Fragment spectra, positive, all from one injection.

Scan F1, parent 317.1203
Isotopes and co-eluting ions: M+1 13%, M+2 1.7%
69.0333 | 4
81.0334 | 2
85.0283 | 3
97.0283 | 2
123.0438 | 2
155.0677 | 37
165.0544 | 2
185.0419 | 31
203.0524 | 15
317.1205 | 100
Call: C12H22NaO8+; most likely C12H22O8 as [M+Na]+. No structure assigned. Elutes at 4.2 min. Collision energy 60.
Annotated peaks: m/z 69.0333 C4H5O+; m/z 81.0334 C5H5O+; m/z 85.0283 C4H5O2+; m/z 97.0283 C5H5O2+; m/z 123.0438 C7H7O2+; m/z 155.0677 C6H12NaO3+; m/z 165.0544 C9H9O3+; m/z 185.0419 C6H10NaO5+; m/z 203.0524 C6H12NaO6+; m/z 317.1205 C12H22NaO8+ precursor

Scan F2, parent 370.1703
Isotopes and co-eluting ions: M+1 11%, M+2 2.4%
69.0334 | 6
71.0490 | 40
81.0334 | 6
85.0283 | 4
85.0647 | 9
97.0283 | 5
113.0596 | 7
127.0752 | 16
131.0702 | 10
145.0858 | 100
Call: C14H28NO10+; most likely C14H24O10 as [M+NH4]+. No structure assigned. Class: Fatty Acyls. Elutes at 4.3 min. Collision energy 60.
Annotated peaks: m/z 69.0334 C4H5O+; m/z 71.0490 C4H7O+; m/z 81.0334 C5H5O+; m/z 85.0283 C4H5O2+; m/z 85.0647 C5H9O+; m/z 97.0283 C5H5O2+; m/z 113.0596 C6H9O2+; m/z 127.0752 C7H11O2+; m/z 131.0702 C6H11O3+; m/z 145.0858 C7H13O3+

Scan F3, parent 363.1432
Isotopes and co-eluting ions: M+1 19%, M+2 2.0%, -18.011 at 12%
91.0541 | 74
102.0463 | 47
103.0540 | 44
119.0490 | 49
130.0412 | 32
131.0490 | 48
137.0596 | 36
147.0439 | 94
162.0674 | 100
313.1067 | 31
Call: C19H23O7+; most likely C19H22O7 as [M+H]+. No structure assigned. Elutes at 4.2 min. Collision energy 60.
Annotated peaks: m/z 91.0541 C7H7+; m/z 102.0463 C8H6+•; m/z 103.0540 C8H7+; m/z 119.0490 C8H7O+; m/z 130.0412 C9H6O+•; m/z 131.0490 C9H7O+; m/z 137.0596 C8H9O2+; m/z 147.0439 C9H7O2+; m/z 162.0674 C10H10O2+•; m/z 313.1067 C18H17O5+

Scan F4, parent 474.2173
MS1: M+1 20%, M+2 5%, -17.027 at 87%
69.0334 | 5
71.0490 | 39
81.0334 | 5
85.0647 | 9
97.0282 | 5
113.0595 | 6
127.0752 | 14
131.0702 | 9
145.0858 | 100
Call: C18H36NO13+; most likely C18H32O13 as [M+NH4]+. No structure assigned. Class: Fatty Acyls. Elutes at 4.3 min. Collision energy 60.
Annotated peaks: m/z 69.0334 C4H5O+; m/z 71.0490 C4H7O+; m/z 81.0334 C5H5O+; m/z 85.0647 C5H9O+; m/z 97.0282 C5H5O2+; m/z 113.0595 C6H9O2+; m/z 127.0752 C7H11O2+; m/z 131.0702 C6H11O3+; m/z 145.0858 C7H13O3+

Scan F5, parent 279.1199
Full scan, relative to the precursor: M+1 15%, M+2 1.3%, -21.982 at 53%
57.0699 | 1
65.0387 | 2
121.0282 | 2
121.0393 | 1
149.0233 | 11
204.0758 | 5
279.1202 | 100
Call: C13H20NaO5+; most likely C13H20O5 as [M+Na]+. No structure assigned. Another ion of the same compound would help confirm this. Elutes at 4.6 min. Collision energy 60.
Annotated peaks: m/z 57.0699 C4H9+; m/z 65.0387 C5H5+; m/z 121.0282 C7H5O2+; m/z 149.0233 C8H5O3+; m/z 204.0758 C10H13NaO3+•; m/z 279.1202 C13H20NaO5+ precursor

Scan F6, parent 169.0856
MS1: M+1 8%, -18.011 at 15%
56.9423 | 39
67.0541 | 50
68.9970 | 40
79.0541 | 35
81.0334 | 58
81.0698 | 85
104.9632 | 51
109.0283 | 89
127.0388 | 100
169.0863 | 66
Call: C9H13O3+; most likely C9H12O3 as [M+H]+. No structure assigned. Elutes at 4.4 min. Collision energy 60.
Annotated peaks: m/z 67.0541 C5H7+; m/z 68.9970 C3HO2+; m/z 79.0541 C6H7+; m/z 81.0334 C5H5O+; m/z 81.0698 C6H9+; m/z 109.0283 C6H5O2+; m/z 127.0388 C6H7O3+; m/z 169.0863 C9H13O3+ precursor

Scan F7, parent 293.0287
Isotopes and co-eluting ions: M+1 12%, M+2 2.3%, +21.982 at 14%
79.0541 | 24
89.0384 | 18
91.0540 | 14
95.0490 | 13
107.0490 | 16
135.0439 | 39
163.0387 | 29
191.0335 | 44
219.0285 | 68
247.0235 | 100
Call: C13H9O8+; most likely C13H8O8 as [M+H]+. No structure assigned. Elutes at 4.1 min. Collision energy 60.
Annotated peaks: m/z 89.0384 C7H5+; m/z 163.0387 C9H7O3+; m/z 191.0335 C10H7O4+; m/z 219.0285 C11H7O5+; m/z 247.0235 C12H7O6+
Possible structures for C13H8O8 [M+H]+ (probability): O=C(O)Cc1c2c3c(cc(O)c(O)c3oc1=O)C(=O)OC2, p=24%; Brevifolincarboxylic acid, O=C1CC(C(=O)O)c2c1oc(=O)c1cc(O)c(O)c(O)c21, p=12%; O=C1CC(C(=O)O)c2oc3c(O)c(O)c(O)cc3c(=O)c21, p=4%; not listed, p=60%

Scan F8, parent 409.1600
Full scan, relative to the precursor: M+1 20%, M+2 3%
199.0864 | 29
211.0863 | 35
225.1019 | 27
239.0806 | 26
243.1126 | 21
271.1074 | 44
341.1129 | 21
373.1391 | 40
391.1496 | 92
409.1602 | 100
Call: C19H25N2O8+; most likely C19H24N2O8 as [M+H]+. No structure assigned. Elutes at 4.2 min. Collision energy 60.
Annotated peaks: m/z 199.0864 C12H11N2O+; m/z 211.0863 C13H11N2O+; m/z 225.1019 C14H13N2O+; m/z 243.1126 C14H15N2O2+; m/z 271.1074 C15H15N2O3+; m/z 341.1129 C18H17N2O5+; m/z 373.1391 C19H21N2O6+; m/z 391.1496 C19H23N2O7+; m/z 409.1602 C19H25N2O8+ precursor

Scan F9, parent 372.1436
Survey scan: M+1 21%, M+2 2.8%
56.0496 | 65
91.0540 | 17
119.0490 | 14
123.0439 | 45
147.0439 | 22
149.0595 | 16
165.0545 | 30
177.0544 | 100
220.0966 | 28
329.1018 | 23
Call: Best ion formula, uncertain: C20H22NO6+. Elutes at 4.2 min. Collision energy 60.
Annotated peaks: m/z 56.0496 C3H6N+; m/z 91.0540 C7H7+; m/z 119.0490 C8H7O+; m/z 123.0439 C7H7O2+; m/z 147.0439 C9H7O2+; m/z 149.0595 C9H9O2+; m/z 165.0545 C9H9O3+; m/z 177.0544 C10H9O3+; m/z 220.0966 C12H14NO3+; m/z 329.1018 C18H17O6+

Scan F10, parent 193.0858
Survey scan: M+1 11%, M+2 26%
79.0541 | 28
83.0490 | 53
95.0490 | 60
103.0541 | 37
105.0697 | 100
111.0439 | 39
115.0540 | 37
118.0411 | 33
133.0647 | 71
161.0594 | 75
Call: Ion formula C11H13O3+; adduct and structure open. Possibly formed in the source. Elutes at 4.1 min. Collision energy 60.
Annotated peaks: m/z 79.0541 C6H7+; m/z 83.0490 C5H7O+; m/z 95.0490 C6H7O+; m/z 103.0541 C8H7+; m/z 105.0697 C8H9+; m/z 111.0439 C6H7O2+; m/z 115.0540 C9H7+; m/z 118.0411 C8H6O+•; m/z 133.0647 C9H9O+; m/z 161.0594 C10H9O2+

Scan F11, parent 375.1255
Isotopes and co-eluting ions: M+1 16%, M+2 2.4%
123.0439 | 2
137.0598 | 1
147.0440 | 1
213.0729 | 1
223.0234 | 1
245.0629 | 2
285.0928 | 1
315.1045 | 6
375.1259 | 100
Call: C14H24NaO10+; most likely C14H24O10 as [M+Na]+. No structure assigned. Elutes at 4.3 min. Collision energy 60.
Annotated peaks: m/z 123.0439 C7H7O2+; m/z 137.0598 C8H9O2+; m/z 147.0440 C9H7O2+; m/z 213.0729 C8H14NaO5+; m/z 245.0629 C8H14NaO7+; m/z 315.1045 C12H20NaO8+; m/z 375.1259 C14H24NaO10+ precursor

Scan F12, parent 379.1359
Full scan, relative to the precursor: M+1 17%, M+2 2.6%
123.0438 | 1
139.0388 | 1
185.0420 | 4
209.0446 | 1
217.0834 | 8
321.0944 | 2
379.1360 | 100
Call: C17H24NaO8+; most likely C17H24O8 as [M+Na]+. No structure assigned. Elutes at 4.5 min. Collision energy 60.
Annotated peaks: m/z 123.0438 C7H7O2+; m/z 139.0388 C7H7O3+; m/z 185.0420 C6H10NaO5+; m/z 209.0446 C10H9O5+; m/z 217.0834 C11H14NaO3+; m/z 321.0944 C14H18NaO7+; m/z 379.1360 C17H24NaO8+ precursor

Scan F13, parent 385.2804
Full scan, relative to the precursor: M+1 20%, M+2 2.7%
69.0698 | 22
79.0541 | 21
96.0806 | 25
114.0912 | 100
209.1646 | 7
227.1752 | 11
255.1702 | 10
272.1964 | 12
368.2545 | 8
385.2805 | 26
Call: C19H37N4O4+; most likely C19H36N4O4 as [M+H]+. No structure assigned. Elutes at 4.2 min. Collision energy 60.
Annotated peaks: m/z 69.0698 C5H9+; m/z 79.0541 C6H7+; m/z 96.0806 C6H10N+; m/z 114.0912 C6H12NO+; m/z 209.1646 C12H21N2O+; m/z 227.1752 C12H23N2O2+; m/z 255.1702 C13H23N2O3+; m/z 272.1964 C13H26N3O3+; m/z 368.2545 C19H34N3O4+; m/z 385.2805 C19H37N4O4+ precursor

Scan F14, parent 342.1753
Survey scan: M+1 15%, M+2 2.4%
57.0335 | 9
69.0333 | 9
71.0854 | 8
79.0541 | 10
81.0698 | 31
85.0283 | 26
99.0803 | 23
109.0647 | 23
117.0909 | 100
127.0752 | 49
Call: C13H28NO9+; most likely C13H24O9 as [M+NH4]+. No structure assigned. Class: Fatty Acyls. Elutes at 4.4 min. Collision energy 60.
Annotated peaks: m/z 57.0335 C3H5O+; m/z 69.0333 C4H5O+; m/z 71.0854 C5H11+; m/z 79.0541 C6H7+; m/z 81.0698 C6H9+; m/z 85.0283 C4H5O2+; m/z 99.0803 C6H11O+; m/z 109.0647 C7H9O+; m/z 117.0909 C6H13O2+; m/z 127.0752 C7H11O2+

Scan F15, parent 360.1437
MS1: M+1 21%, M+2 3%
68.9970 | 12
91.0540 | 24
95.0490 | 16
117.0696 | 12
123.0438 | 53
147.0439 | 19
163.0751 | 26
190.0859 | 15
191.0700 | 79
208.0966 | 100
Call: C19H22NO6+; most likely C19H21NO6 as [M+H]+. No structure assigned. Class: Flavonoids. Elutes at 4.0 min. Collision energy 60.
Annotated peaks: m/z 68.9970 C3HO2+; m/z 91.0540 C7H7+; m/z 95.0490 C6H7O+; m/z 117.0696 C9H9+; m/z 123.0438 C7H7O2+; m/z 147.0439 C9H7O2+; m/z 163.0751 C10H11O2+; m/z 190.0859 C11H12NO2+; m/z 191.0700 C11H11O3+; m/z 208.0966 C11H14NO3+
Possible structures for C19H21NO6 [M+H]+ (probability): Oc1ccc(C2Oc3cc(O)c(C4CCCN4)c(O)c3CC2O)cc1O (in silico), p=12%; Oc1ccc(C2Oc3c(c(O)cc(O)c3C3CCCN3)CC2O)cc1O (in silico), p=6%; not listed, p=82%

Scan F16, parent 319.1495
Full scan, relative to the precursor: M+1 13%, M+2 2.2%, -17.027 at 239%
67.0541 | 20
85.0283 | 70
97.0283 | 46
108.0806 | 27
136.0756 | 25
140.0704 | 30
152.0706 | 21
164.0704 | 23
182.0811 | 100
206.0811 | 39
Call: C13H23N2O7+; most likely C13H19NO7 as [M+NH4]+. No structure assigned. Elutes at 4.1 min. Collision energy 60.
Annotated peaks: m/z 67.0541 C5H7+; m/z 85.0283 C4H5O2+; m/z 97.0283 C5H5O2+; m/z 108.0806 C7H10N+; m/z 136.0756 C8H10NO+; m/z 140.0704 C7H10NO2+; m/z 152.0706 C8H10NO2+; m/z 164.0704 C9H10NO2+; m/z 182.0811 C9H12NO3+; m/z 206.0811 C11H12NO3+
Possible structures for C13H19NO7 [M+NH4]+ (probability): CCC1=C(C)C(=O)N(C2OC(CO)C(O)C(O)C2O)C1=O, p=28%; not listed, p=72%

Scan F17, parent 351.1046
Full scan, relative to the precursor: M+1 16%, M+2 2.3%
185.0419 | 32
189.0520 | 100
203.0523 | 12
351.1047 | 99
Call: C15H20NaO8+; most likely C15H20O8 as [M+Na]+. No structure assigned. Elutes at 4.5 min. Collision energy 60.
Annotated peaks: m/z 185.0419 C6H10NaO5+; m/z 189.0520 C9H10NaO3+; m/z 203.0523 C6H12NaO6+; m/z 351.1047 C15H20NaO8+ precursor

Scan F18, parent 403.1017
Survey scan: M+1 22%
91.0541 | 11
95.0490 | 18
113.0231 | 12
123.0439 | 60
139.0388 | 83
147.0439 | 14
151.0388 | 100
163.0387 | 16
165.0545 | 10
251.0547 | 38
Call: C20H19O9+; most likely C20H18O9 as [M+H]+. No structure assigned. Elutes at 4.2 min. Collision energy 60.
Annotated peaks: m/z 91.0541 C7H7+; m/z 95.0490 C6H7O+; m/z 113.0231 C5H5O3+; m/z 123.0439 C7H7O2+; m/z 139.0388 C7H7O3+; m/z 147.0439 C9H7O2+; m/z 151.0388 C8H7O3+; m/z 163.0387 C9H7O3+; m/z 165.0545 C9H9O3+; m/z 251.0547 C12H11O6+
Possible structures for C20H18O9 [M+H]+ (probability): O=C1COC(Cc2c(O)cc(O)c3c2OC(c2ccc(O)c(O)c2)C(O)C3)=C1O, p=14%; O=C1COC(Cc2c(O)cc3c(c2O)CC(O)C(c2ccc(O)c(O)c2)O3)=C1O, p=10%; not listed, p=76%

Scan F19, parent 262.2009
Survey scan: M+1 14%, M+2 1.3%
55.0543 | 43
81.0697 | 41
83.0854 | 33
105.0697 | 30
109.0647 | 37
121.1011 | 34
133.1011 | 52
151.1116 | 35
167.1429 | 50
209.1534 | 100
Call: Ion formula C13H28NO4+; adduct and structure open. Elutes at 4.2 min. Collision energy 60.
Annotated peaks: m/z 55.0543 C4H7+; m/z 81.0697 C6H9+; m/z 83.0854 C6H11+; m/z 105.0697 C8H9+; m/z 109.0647 C7H9O+; m/z 121.1011 C9H13+; m/z 133.1011 C10H13+; m/z 151.1116 C10H15O+; m/z 167.1429 C11H19O+; m/z 209.1534 C13H21O2+

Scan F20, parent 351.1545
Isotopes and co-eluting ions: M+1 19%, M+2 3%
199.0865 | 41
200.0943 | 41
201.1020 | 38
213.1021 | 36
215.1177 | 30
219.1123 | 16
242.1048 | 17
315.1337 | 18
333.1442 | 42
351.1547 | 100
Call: C17H23N2O6+; most likely C17H22N2O6 as [M+H]+. No structure assigned. Elutes at 4.1 min. Collision energy 60.
Annotated peaks: m/z 199.0865 C12H11N2O+; m/z 200.0943 C12H12N2O+•; m/z 201.1020 C12H13N2O+; m/z 213.1021 C13H13N2O+; m/z 215.1177 C13H15N2O+; m/z 219.1123 C12H15N2O2+; m/z 242.1048 C14H14N2O2+•; m/z 315.1337 C17H19N2O4+; m/z 333.1442 C17H21N2O5+; m/z 351.1547 C17H23N2O6+ precursor

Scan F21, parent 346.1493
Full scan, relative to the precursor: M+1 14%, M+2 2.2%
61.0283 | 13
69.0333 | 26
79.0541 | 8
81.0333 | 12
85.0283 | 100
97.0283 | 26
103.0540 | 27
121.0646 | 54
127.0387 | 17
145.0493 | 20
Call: C15H24NO8+; most likely C15H20O8 as [M+NH4]+. No structure assigned. Elutes at 4.5 min. Collision energy 60.
Annotated peaks: m/z 61.0283 C2H5O2+; m/z 69.0333 C4H5O+; m/z 79.0541 C6H7+; m/z 81.0333 C5H5O+; m/z 85.0283 C4H5O2+; m/z 97.0283 C5H5O2+; m/z 103.0540 C8H7+; m/z 121.0646 C8H9O+; m/z 127.0387 C6H7O3+; m/z 145.0493 C6H9O4+
Possible structures for C15H20O8 [M+NH4]+ (probability): 3-phenyllactyl-glucose, O=C(OC1OC(CO)C(O)C(O)C1O)C(O)Cc1ccccc1, p=14%; O=C(O)C(Cc1ccccc1)OC1OC(CO)C(O)C(O)C1O (in silico), p=6%; O=C(O)C(COC1OC(CO)C(O)C(O)C1O)c1ccccc1, p=3%; not listed, p=77%

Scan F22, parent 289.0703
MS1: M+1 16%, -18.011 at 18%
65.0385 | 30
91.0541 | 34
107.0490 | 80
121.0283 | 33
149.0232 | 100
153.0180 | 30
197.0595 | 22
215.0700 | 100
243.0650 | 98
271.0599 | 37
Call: [M+H]+ of C15H12O6. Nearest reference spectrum Dihydrokaempferol, C1(O)C(=O)c2c(O)cc(O)cc2OC1c1ccc(O)cc1; the fit is partial, so an isomer is as likely. The spectrum does not separate it from Maesopsin (O=C1c2c(O)cc(O)cc2OC1(O)Cc1ccc(O)cc1). Belongs to Phenylpropanoids and polyketides / Flavonoids. Elutes at 4.3 min. Collision energy 60.
Annotated peaks: m/z 65.0385 C5H5+; m/z 91.0541 C7H7+; m/z 107.0490 C7H7O+; m/z 121.0283 C7H5O2+; m/z 149.0232 C8H5O3+; m/z 153.0180 C7H5O4+; m/z 197.0595 C13H9O2+; m/z 215.0700 C13H11O3+; m/z 243.0650 C14H11O4+; m/z 271.0599 C15H11O5+

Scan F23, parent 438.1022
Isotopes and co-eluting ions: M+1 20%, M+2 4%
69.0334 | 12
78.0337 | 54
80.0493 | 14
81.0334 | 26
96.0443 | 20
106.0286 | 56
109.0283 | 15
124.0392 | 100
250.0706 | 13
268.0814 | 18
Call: Ion formula C19H20NO11+; adduct and structure open. Elutes at 4.1 min. Collision energy 60.
Annotated peaks: m/z 69.0334 C4H5O+; m/z 78.0337 C5H4N+; m/z 80.0493 C5H6N+; m/z 81.0334 C5H5O+; m/z 96.0443 C5H6NO+; m/z 106.0286 C6H4NO+; m/z 109.0283 C6H5O2+; m/z 124.0392 C6H6NO2+; m/z 250.0706 C12H12NO5+; m/z 268.0814 C12H14NO6+

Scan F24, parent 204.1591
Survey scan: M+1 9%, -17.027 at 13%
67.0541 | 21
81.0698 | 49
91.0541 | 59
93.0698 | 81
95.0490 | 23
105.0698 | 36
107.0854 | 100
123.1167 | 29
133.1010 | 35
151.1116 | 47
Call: C10H22NO3+; most likely C10H18O3 as [M+NH4]+. No structure assigned. Class: Prenol lipids. Elutes at 4.1 min. Collision energy 60.
Annotated peaks: m/z 67.0541 C5H7+; m/z 81.0698 C6H9+; m/z 91.0541 C7H7+; m/z 93.0698 C7H9+; m/z 95.0490 C6H7O+; m/z 105.0698 C8H9+; m/z 107.0854 C8H11+; m/z 123.1167 C9H15+; m/z 133.1010 C10H13+; m/z 151.1116 C10H15O+

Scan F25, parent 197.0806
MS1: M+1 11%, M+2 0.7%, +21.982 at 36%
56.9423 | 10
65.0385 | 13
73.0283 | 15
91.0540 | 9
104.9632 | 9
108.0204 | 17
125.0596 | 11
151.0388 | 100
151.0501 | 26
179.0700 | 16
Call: Best ion formula, uncertain: C10H13O4+. Another ion of the same compound would help confirm this. Elutes at 4.1 min. Collision energy 60.
Annotated peaks: m/z 65.0385 C5H5+; m/z 73.0283 C3H5O2+; m/z 91.0540 C7H7+; m/z 108.0204 C6H4O2+•; m/z 125.0596 C7H9O2+; m/z 151.0388 C8H7O3+; m/z 179.0700 C10H11O3+

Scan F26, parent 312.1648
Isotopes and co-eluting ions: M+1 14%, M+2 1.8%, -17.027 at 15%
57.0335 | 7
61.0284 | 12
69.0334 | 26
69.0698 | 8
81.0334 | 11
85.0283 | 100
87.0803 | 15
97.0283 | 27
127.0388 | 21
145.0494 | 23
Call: C12H26NO8+; most likely C12H22O8 as [M+NH4]+. No structure assigned. Elutes at 4.2 min. Collision energy 60.
Annotated peaks: m/z 57.0335 C3H5O+; m/z 61.0284 C2H5O2+; m/z 69.0334 C4H5O+; m/z 69.0698 C5H9+; m/z 81.0334 C5H5O+; m/z 85.0283 C4H5O2+; m/z 87.0803 C5H11O+; m/z 97.0283 C5H5O2+; m/z 127.0388 C6H7O3+; m/z 145.0494 C6H9O4+

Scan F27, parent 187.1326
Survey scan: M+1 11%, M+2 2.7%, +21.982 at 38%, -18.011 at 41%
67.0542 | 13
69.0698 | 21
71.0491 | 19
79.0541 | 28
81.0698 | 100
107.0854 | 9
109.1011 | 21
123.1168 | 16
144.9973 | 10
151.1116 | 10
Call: Ion formula C10H19O3+; adduct and structure open. Elutes at 4.6 min. Collision energy 60.
Annotated peaks: m/z 67.0542 C5H7+; m/z 69.0698 C5H9+; m/z 71.0491 C4H7O+; m/z 79.0541 C6H7+; m/z 81.0698 C6H9+; m/z 107.0854 C8H11+; m/z 109.1011 C8H13+; m/z 123.1168 C9H15+; m/z 151.1116 C10H15O+

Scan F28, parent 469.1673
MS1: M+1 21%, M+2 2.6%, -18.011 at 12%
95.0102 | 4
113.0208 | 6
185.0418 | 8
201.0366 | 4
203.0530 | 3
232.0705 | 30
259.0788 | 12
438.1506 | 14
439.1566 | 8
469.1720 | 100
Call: Not annotated. Elutes at 4.6 min. Collision energy 60.

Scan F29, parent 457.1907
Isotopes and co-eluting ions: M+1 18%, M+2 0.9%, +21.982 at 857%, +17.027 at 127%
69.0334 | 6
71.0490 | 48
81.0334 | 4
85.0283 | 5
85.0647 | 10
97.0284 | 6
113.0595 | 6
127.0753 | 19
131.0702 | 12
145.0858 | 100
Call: C18H33O13+; most likely C18H32O13 as [M+H]+. No structure assigned. Class: Fatty Acyls. Elutes at 4.4 min. Collision energy 60.
Annotated peaks: m/z 69.0334 C4H5O+; m/z 71.0490 C4H7O+; m/z 81.0334 C5H5O+; m/z 85.0283 C4H5O2+; m/z 85.0647 C5H9O+; m/z 97.0284 C5H5O2+; m/z 113.0595 C6H9O2+; m/z 127.0753 C7H11O2+; m/z 131.0702 C6H11O3+; m/z 145.0858 C7H13O3+

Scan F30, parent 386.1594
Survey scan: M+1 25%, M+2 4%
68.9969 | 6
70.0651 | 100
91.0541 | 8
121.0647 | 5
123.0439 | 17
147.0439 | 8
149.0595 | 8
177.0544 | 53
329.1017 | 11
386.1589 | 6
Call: Best ion formula, uncertain: C21H24NO6+. Another ion of the same compound would help confirm this. Elutes at 4.2 min. Collision energy 60.
Annotated peaks: m/z 68.9969 C3HO2+; m/z 70.0651 C4H8N+; m/z 91.0541 C7H7+; m/z 121.0647 C8H9O+; m/z 123.0439 C7H7O2+; m/z 147.0439 C9H7O2+; m/z 149.0595 C9H9O2+; m/z 177.0544 C10H9O3+; m/z 329.1017 C18H17O6+; m/z 386.1589 C21H24NO6+ precursor

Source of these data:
Mass spectrometer: Thermo Q Exactive Orbitrap
Method: positive mode
Run type: pooled QC
This injection: chromatography: Reversed phase; ACQUITY UPLC BEH C18 (100 x 2.1mm,1.7um); material: Plant
Title: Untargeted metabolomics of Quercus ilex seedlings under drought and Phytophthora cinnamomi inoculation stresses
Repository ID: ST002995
